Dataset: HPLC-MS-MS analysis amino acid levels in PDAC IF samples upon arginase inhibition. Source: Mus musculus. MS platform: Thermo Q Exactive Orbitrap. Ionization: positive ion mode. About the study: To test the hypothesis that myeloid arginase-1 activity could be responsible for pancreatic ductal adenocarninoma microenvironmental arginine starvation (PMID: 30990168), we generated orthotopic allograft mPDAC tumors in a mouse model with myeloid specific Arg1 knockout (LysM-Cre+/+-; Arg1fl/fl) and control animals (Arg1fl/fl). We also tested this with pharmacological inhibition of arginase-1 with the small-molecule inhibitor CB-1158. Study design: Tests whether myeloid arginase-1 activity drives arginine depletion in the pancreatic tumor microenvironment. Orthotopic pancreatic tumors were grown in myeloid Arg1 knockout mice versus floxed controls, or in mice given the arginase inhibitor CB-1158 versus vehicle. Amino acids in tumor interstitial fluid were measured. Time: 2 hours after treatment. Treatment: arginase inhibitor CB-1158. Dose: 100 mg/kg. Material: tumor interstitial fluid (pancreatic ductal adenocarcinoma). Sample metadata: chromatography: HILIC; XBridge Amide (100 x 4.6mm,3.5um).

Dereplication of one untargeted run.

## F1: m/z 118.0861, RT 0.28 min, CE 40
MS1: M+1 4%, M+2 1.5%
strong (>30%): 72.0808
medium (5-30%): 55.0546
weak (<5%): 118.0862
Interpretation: Composition C5H12NO2+; not identified further. Class: Carboxylic acids and derivatives.
Assigned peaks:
- m/z 55.0546 C4H7+ (loss of CH5NO2)
- m/z 72.0808 C4H10N+ (loss of CH2O2)
- m/z 118.0862 C5H12NO2+ precursor

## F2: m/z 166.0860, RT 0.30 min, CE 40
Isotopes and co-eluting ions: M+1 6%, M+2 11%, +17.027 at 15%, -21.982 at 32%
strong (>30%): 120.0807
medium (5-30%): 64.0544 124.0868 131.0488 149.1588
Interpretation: Ion C9H12NO2+, likely [M+H]+ of C9H11NO2; structure open.
Candidates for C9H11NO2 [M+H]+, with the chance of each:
- Phenylalanine, NC(Cc1ccccc1)C(=O)O 36%
- not listed 64%
Assigned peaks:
- m/z 120.0807 C8H10N+ (loss of CH2O2)
- m/z 131.0488 C9H7O+ (loss of H2O + NH3)

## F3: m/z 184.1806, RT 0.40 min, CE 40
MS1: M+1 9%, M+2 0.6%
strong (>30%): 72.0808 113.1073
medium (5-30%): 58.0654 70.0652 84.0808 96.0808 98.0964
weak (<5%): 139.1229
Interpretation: Composition C10H22N3+; not identified further.
Assigned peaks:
- m/z 58.0654 C3H8N+
- m/z 70.0652 C4H8N+
- m/z 72.0808 C4H10N+
- m/z 84.0808 C5H10N+
- m/z 96.0808 C6H10N+ (loss of C4H12N2)
- m/z 98.0964 C6H12N+ (loss of C4H10N2)
- m/z 113.1073 C6H13N2+ (loss of C4H9N)
- m/z 139.1229 C8H15N2+ (loss of C2H7N)

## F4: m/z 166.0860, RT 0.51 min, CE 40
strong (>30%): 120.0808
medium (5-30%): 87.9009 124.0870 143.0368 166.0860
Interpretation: Ion C9H12NO2+, likely [M+H]+ of C9H11NO2; structure open.
Candidates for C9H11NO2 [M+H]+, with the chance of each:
- Phenylalanine, NC(Cc1ccccc1)C(=O)O 30%
- not listed 70%
Assigned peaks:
- m/z 120.0808 C8H10N+ (loss of CH2O2)
- m/z 166.0860 C9H12NO2+ precursor

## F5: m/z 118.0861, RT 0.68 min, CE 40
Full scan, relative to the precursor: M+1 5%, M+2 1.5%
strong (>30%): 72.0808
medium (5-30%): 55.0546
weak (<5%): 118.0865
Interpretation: Composition C5H12NO2+; not identified further. Class: Carboxylic acids and derivatives.
Assigned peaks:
- m/z 55.0546 C4H7+ (loss of CH5NO2)
- m/z 72.0808 C4H10N+ (loss of CH2O2)
- m/z 118.0865 C5H12NO2+ precursor

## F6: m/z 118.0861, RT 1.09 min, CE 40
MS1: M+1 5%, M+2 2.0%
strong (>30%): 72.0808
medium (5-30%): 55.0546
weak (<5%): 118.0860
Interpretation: Composition C5H12NO2+; not identified further. Class: Carboxylic acids and derivatives.
Assigned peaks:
- m/z 55.0546 C4H7+ (loss of CH5NO2)
- m/z 72.0808 C4H10N+ (loss of CH2O2)
- m/z 118.0860 C5H12NO2+ precursor

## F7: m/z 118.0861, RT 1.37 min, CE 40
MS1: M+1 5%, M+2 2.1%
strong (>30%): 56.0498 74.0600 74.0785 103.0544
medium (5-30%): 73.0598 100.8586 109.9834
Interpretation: Composition C5H12NO2+; not identified further.
Assigned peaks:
- m/z 56.0498 C3H6N+ (loss of C2H6O2)
- m/z 74.0600 C3H8NO+ (loss of C2H4O)

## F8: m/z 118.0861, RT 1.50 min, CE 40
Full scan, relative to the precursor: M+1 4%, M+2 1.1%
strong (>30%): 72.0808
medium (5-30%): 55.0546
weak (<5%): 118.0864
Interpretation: Composition C5H12NO2+; not identified further. Class: Carboxylic acids and derivatives.
Assigned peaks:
- m/z 55.0546 C4H7+ (loss of CH5NO2)
- m/z 72.0808 C4H10N+ (loss of CH2O2)
- m/z 118.0864 C5H12NO2+ precursor

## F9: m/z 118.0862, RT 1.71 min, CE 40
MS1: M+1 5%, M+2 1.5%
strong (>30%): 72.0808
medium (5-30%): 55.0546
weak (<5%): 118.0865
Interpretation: Composition C5H12NO2+; not identified further. Class: Carboxylic acids and derivatives.
Assigned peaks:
- m/z 55.0546 C4H7+ (loss of CH5NO2)
- m/z 72.0808 C4H10N+ (loss of CH2O2)
- m/z 118.0865 C5H12NO2+ precursor

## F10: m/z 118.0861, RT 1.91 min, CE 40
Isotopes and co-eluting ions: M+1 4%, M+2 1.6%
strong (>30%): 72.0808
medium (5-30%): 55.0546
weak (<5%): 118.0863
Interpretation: Composition C5H12NO2+; not identified further. Class: Carboxylic acids and derivatives.
Assigned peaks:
- m/z 55.0546 C4H7+ (loss of CH5NO2)
- m/z 72.0808 C4H10N+ (loss of CH2O2)
- m/z 118.0863 C5H12NO2+ precursor

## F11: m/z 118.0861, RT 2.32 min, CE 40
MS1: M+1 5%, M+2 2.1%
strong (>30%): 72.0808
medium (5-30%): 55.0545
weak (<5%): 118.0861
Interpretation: Composition C5H12NO2+; not identified further. Class: Carboxylic acids and derivatives.
Assigned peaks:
- m/z 55.0545 C4H7+ (loss of CH5NO2)
- m/z 72.0808 C4H10N+ (loss of CH2O2)
- m/z 118.0861 C5H12NO2+ precursor

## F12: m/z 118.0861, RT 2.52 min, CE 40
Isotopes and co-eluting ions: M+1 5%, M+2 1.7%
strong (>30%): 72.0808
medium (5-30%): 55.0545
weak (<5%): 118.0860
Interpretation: Composition C5H12NO2+; not identified further. Class: Carboxylic acids and derivatives.
Assigned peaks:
- m/z 55.0545 C4H7+ (loss of CH5NO2)
- m/z 72.0808 C4H10N+ (loss of CH2O2)
- m/z 118.0860 C5H12NO2+ precursor
